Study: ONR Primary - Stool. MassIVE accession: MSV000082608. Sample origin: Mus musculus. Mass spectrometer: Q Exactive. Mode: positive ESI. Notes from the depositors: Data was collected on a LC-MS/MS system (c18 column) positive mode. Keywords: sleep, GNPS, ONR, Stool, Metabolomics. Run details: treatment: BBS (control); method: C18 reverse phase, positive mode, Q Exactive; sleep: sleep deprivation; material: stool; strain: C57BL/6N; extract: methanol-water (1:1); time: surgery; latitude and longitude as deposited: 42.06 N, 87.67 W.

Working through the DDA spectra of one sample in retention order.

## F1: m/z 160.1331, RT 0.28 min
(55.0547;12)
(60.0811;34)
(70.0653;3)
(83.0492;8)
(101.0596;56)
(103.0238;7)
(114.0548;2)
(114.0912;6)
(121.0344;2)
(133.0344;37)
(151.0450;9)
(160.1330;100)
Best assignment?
Main product ions: 114.0912 C6H12NO+, 101.0596 C5H9O2+, 83.0492 C5H7O+, 70.0653 C4H8N+, 60.0811 C3H10N+, 55.0547 C4H7+. Ion formula C8H18NO2+; adduct and structure open.

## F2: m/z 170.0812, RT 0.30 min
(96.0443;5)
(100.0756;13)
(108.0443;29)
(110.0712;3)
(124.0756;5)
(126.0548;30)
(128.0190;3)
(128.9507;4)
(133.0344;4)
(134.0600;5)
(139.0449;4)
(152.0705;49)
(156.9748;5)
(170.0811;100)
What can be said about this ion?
Fragment formulas: 152.0705 C8H10NO2+, 126.0548 C6H8NO2+, 108.0443 C6H6NO+. Ion formula C8H12NO3+; adduct and structure open.

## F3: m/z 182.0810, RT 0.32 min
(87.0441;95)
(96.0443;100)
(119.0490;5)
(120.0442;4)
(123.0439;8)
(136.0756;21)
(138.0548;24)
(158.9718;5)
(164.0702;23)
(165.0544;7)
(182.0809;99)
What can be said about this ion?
Assigned ions: 164.0702 C9H10NO2+, 138.0548 C7H8NO2+, 136.0756 C8H10NO+, 123.0439 C7H7O2+, 96.0443 C5H6NO+, 87.0441 C4H7O2+. Ion formula C9H12NO3+; adduct and structure open.

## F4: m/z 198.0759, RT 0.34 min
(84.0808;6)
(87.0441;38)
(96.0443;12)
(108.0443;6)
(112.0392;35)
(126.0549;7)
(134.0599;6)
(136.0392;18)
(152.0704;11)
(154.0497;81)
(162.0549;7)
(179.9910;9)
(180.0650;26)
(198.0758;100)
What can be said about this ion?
Fragment formulas: 180.0650 C9H10NO3+, 154.0497 C7H8NO3+, 112.0392 C5H6NO2+, 87.0441 C4H7O2+. Ion formula C9H12NO4+; adduct and structure open.
Structure candidates for C9H11NO4 [M+H]+, most likely first: CC(O)C1C(=O)N2C(C(=O)O)=CCC12, p=0.37; not listed, p=0.63

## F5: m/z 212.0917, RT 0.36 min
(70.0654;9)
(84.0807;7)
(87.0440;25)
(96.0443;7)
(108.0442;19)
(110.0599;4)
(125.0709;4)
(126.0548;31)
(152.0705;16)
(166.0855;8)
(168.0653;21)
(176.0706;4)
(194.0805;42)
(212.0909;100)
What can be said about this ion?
Assigned ions: 194.0805 C10H12NO3+, 126.0548 C6H8NO2+. Likely formula C10H13NO4 ([M+H]+, ion C10H14NO4+).
Structure candidates for C10H13NO4 [M+H]+, most likely first: 4-[2-formyl-5-(hydroxymethyl)pyrrol-1-yl]butanoic acid, O=Cc1ccc(CO)n1CCCC(=O)O, p=0.14; not listed, p=0.86

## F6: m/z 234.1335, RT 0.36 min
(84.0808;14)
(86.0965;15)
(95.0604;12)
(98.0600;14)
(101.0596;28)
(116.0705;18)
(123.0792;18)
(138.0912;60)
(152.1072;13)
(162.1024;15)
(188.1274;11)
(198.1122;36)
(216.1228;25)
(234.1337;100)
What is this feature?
Fragment formulas: 198.1122 C10H16NO3+, 138.0912 C8H12NO+. Likely formula C10H19NO5 ([M+H]+, ion C10H20NO5+).

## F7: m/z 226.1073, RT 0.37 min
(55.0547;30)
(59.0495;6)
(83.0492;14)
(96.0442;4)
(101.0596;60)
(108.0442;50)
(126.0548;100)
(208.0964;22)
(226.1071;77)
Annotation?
Likely formula C11H15NO4 ([M+H]+, ion C11H16NO4+).

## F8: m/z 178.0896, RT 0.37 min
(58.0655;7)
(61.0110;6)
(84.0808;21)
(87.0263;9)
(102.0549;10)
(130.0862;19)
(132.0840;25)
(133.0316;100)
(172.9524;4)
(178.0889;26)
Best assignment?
Assigned ions: 133.0316 C5H9O2S+, 132.0840 C6H14NS+. Likely formula C7H15NO2S ([M+H]+, ion C7H16NO2S+). Class: Carboxylic acids and derivatives.
Structure candidates for C7H15NO2S [M+H]+, most likely first: 2-(dimethylamino)-4-methylsulfanylbutanoic acid, CSCCC(C(=O)O)N(C)C, p=0.35; 2-(ethylamino)-4-methylsulfanylbutanoic acid, CCNC(CCSC)C(=O)O, p=0.06; not listed, p=0.59

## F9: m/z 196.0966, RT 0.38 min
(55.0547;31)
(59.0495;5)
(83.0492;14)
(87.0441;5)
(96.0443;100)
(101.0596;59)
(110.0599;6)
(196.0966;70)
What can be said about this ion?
Ion formula C10H14NO3+; adduct and structure open.
Structure candidates for C10H13NO3 [M+H]+, most likely first: 5-(4-oxo-1-pyridinyl)pentanoic acid, O=C(O)CCCCn1ccc(=O)cc1, p=0.14; O=C([O-])CCCC[n+]1cccc(O)c1 (in silico), p=0.03; not listed, p=0.83

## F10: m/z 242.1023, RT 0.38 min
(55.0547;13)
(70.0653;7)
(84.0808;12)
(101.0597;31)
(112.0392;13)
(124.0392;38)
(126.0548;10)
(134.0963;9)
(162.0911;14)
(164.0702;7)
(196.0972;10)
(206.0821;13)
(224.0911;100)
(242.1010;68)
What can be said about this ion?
Fragment formulas: 224.0911 C11H14NO4+, 162.0911 C10H12NO+, 124.0392 C6H6NO2+, 101.0597 C5H9O2+. Ion formula C11H16NO5+; adduct and structure open.

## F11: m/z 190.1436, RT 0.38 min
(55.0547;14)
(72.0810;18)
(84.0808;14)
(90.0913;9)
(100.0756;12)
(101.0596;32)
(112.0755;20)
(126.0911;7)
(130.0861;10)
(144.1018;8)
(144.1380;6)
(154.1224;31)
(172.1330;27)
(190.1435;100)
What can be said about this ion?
Main product ions: 154.1224 C9H16NO+, 101.0596 C5H9O2+. Likely formula C9H19NO3 ([M+H]+, ion C9H20NO3+).
Structure candidates for C9H19NO3 [M+H]+, most likely first: CC(O)C(C)NCCCCC(=O)O (in silico), p=0.08; 5-(4-hydroxybutylamino)pentanoic acid, O=C(O)CCCCNCCCCO, p=0.07; not listed, p=0.85

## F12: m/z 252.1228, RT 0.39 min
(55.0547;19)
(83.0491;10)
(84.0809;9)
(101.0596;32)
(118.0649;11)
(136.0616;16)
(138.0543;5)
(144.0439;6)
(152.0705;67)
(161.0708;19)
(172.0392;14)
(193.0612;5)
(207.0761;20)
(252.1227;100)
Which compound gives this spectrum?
Assigned ions: 152.0705 C8H10NO2+, 101.0596 C5H9O2+, 55.0547 C4H7+. Ion formula C13H18NO4+; adduct and structure open.

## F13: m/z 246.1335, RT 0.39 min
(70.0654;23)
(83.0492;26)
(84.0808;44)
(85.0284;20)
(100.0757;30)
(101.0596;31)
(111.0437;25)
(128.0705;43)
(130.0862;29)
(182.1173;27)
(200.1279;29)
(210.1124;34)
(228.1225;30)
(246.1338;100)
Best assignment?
Assigned ions: 128.0705 C6H10NO2+, 84.0808 C5H10N+. Best ion formula, uncertain: C11H20NO5+.

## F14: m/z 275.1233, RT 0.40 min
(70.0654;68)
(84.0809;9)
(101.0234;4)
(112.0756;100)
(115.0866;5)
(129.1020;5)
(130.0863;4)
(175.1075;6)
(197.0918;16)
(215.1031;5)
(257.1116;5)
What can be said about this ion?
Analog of 2,5-Bis(acetylamino)pentanoic acid (CC(=O)NCCCC(NC(C)=O)C(=O)O); mass difference +58.0055, +C2H2O2. Likely C11H18N2O6, observed as [M+H]+. The scaffold is a hypothesis.

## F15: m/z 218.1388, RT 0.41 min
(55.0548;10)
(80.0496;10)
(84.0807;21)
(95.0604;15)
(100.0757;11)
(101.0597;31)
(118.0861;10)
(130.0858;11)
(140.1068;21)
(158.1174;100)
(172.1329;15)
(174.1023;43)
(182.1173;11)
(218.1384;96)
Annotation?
Peaks explained: 158.1174 C8H16NO2+, 140.1068 C8H14NO+, 101.0597 C5H9O2+. Ion formula C10H20NO4+; adduct and structure open. Class: Carboxylic acids and derivatives.

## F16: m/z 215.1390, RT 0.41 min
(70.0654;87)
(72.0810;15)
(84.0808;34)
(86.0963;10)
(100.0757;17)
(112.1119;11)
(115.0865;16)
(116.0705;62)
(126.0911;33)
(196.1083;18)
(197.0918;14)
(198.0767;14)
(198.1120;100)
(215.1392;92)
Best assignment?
Fragment formulas: 198.1120 C10H16NO3+, 126.0911 C7H12NO+, 116.0705 C5H10NO2+, 100.0757 C5H10NO+, 84.0808 C5H10N+, 70.0654 C4H8N+. Likely formula C10H18N2O3 ([M+H]+, ion C10H19N2O3+). Class: Carboxylic acids and derivatives.
Structure candidates for C10H18N2O3 [M+H]+, most likely first: 1-(5-aminopentanoyl)pyrrolidine-2-carboxylic acid, NCCCCC(=O)N1CCCC1C(=O)O (in silico), p=0.19; not listed, p=0.81

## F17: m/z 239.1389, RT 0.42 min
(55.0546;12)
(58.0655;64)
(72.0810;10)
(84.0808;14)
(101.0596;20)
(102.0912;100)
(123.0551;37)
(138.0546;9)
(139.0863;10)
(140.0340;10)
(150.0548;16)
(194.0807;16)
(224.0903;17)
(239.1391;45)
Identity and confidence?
Fragments: 102.0912 C5H12NO+, 58.0655 C3H8N+. Best ion formula, uncertain: C12H19N2O3+.

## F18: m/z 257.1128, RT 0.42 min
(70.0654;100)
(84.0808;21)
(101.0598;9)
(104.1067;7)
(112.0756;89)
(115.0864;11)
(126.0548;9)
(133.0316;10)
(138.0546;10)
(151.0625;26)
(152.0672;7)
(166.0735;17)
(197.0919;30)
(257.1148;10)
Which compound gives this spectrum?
Fragment formulas: 112.0756 C6H10NO+, 70.0654 C4H8N+. Ion formula C11H17N2O5+; adduct and structure open.

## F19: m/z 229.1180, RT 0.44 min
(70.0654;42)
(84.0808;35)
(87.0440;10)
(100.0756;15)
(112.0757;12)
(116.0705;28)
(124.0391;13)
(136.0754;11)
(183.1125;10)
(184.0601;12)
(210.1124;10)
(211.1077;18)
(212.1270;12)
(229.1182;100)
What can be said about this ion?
Assigned ions: 211.1077 C10H15N2O3+, 116.0705 C5H10NO2+, 84.0808 C5H10N+, 70.0654 C4H8N+. Ion formula C10H17N2O4+; adduct and structure open. Class: Carboxylic acids and derivatives.

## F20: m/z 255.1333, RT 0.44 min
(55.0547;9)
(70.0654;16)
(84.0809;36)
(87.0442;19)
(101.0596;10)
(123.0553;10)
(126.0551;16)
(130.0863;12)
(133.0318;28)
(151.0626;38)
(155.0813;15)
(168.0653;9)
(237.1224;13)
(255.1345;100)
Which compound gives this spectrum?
Assigned ions: 237.1224 C12H17N2O3+, 155.0813 C7H11N2O2+, 126.0551 C6H8NO2+, 87.0442 C4H7O2+, 84.0809 C5H10N+, 70.0654 C4H8N+. Likely formula C12H18N2O4 ([M+H]+, ion C12H19N2O4+). Class: Carboxylic acids and derivatives.
Structure candidates for C12H18N2O4 [M+H]+, most likely first: Pyridosine, Cc1cc(=O)c(O)cn1CCCCC(N)C(=O)O, p=0.17; Furosine, NC(CCCCNCC(=O)c1ccco1)C(=O)O, p=0.07; Cc1c(O)c(=O)ccn1CCCCC(N)C(=O)O, p=0.04; not listed, p=0.72

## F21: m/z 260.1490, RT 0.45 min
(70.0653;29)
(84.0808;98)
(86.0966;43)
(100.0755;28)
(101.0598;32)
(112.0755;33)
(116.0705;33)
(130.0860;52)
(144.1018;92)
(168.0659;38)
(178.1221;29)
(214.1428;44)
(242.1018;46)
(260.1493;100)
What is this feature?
Fragments: 214.1428 C11H20NO3+, 144.1018 C7H14NO2+, 130.0860 C6H12NO2+, 112.0755 C6H10NO+, 86.0966 C5H12N+, 84.0808 C5H10N+. Best ion formula, uncertain: C12H22NO5+.

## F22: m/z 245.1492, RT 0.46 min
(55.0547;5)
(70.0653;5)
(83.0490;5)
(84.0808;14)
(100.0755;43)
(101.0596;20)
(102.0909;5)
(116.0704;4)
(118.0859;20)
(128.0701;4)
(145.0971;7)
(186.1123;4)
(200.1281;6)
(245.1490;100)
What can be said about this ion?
Peaks explained: 118.0859 C5H12NO2+, 101.0596 C5H9O2+, 100.0755 C5H10NO+. Ion formula C11H21N2O4+; adduct and structure open. Class: Carboxylic acids and derivatives.

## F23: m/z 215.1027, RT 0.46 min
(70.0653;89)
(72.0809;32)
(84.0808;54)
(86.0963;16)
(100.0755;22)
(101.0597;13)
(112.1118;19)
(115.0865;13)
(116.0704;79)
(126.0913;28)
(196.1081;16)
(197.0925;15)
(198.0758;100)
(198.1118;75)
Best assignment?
Fragments: 198.0758 C9H12NO4+, 70.0653 C4H8N+. Likely formula C9H14N2O4 ([M+H]+, ion C9H15N2O4+). Class: Carboxylic acids and derivatives.
Structure candidates for C9H14N2O4 [M+H]+, most likely first: NC(=O)CCC(=O)N1CCCC1C(=O)O (in silico), p=0.16; not listed, p=0.84

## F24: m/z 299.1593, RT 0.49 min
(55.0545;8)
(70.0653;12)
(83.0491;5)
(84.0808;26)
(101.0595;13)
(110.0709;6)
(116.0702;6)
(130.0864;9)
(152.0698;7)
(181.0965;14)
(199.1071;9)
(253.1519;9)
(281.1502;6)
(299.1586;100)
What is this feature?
Fragment formulas: 181.0965 C9H13N2O2+, 101.0595 C5H9O2+, 84.0808 C5H10N+, 70.0653 C4H8N+. Ion formula C14H23N2O5+; adduct and structure open.

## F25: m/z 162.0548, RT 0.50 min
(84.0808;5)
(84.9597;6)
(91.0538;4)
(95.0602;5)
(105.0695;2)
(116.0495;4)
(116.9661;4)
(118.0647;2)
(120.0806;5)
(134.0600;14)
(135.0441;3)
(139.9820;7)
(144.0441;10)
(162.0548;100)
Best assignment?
Assigned ions: 144.0441 C9H6NO+, 134.0600 C8H8NO+. Likely formula C9H7NO2 ([M+H]+, ion C9H8NO2+).
Structure candidates for C9H7NO2 [M+H]+, most likely first: Quinoline-4,8-diol, Oc1ccnc2c(O)cccc12, p=0.10; Jineol, Oc1cnc2c(O)cccc2c1, p=0.06; 3-(2,5-dihydroxyphenyl)prop-2-enenitrile, N#CC=Cc1cc(O)ccc1O, p=0.04; not listed, p=0.80

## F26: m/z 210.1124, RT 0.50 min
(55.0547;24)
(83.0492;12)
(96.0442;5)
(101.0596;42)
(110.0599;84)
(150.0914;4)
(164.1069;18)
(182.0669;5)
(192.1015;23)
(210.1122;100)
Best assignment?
Fragments: 110.0599 C6H8NO+, 101.0596 C5H9O2+, 55.0547 C4H7+. Ion formula C11H16NO3+; adduct and structure open.

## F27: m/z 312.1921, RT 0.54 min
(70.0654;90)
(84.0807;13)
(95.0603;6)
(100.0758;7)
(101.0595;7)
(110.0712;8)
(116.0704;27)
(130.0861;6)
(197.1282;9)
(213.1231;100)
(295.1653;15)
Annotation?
Assigned ions: 295.1653 C15H23N2O4+, 213.1231 C10H17N2O3+, 197.1282 C10H17N2O2+, 116.0704 C5H10NO2+, 84.0807 C5H10N+, 70.0654 C4H8N+. Likely formula C15H25N3O4 ([M+H]+, ion C15H26N3O4+).
Structure candidates for C15H25N3O4 [M+H]+, most likely first: NCCCCC(=O)N1CCCC1C(=O)N1CCCC1C(=O)O (in silico), p=0.16; Val-pro-pro, CC(C)C(N)C(=O)N1CCCC1C(=O)N1CCCC1C(=O)O, p=0.08; not listed, p=0.76

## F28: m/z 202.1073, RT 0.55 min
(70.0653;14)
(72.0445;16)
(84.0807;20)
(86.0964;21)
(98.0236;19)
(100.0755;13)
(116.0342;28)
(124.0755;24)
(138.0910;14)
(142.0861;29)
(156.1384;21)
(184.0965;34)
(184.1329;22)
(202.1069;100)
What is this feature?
Ion formula C9H16NO4+; adduct and structure open. Class: Organooxygen compounds.

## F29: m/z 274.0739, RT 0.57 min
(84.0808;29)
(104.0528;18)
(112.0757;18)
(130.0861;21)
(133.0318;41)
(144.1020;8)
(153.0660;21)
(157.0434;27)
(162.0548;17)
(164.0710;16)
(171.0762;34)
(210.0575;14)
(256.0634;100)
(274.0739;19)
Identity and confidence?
Fragment formulas: 256.0634 C11H14NO4S+, 133.0318 C5H9O2S+. Likely formula C11H15NO5S ([M+H]+, ion C11H16NO5S+). Class: Carboxylic acids and derivatives.
Structure candidates for C11H15NO5S [M+H]+, most likely first: CSCCC(NC(=O)c1ccc(CO)o1)C(=O)O (in silico), p=0.16; not listed, p=0.84

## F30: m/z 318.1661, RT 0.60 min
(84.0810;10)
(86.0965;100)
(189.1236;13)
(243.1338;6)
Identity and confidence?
Fragment formulas: 243.1338 C11H19N2O4+, 189.1236 C8H17N2O3+, 86.0965 C5H12N+, 84.0810 C5H10N+. Likely formula C13H23N3O6 ([M+H]+, ion C13H24N3O6+).
Structure candidates for C13H23N3O6 [M+H]+, most likely first: gamma-Glu-Leu-Gly, CC(C)CC(NC(=O)CCC(N)C(=O)O)C(=O)NCC(=O)O, p=0.17; not listed, p=0.83
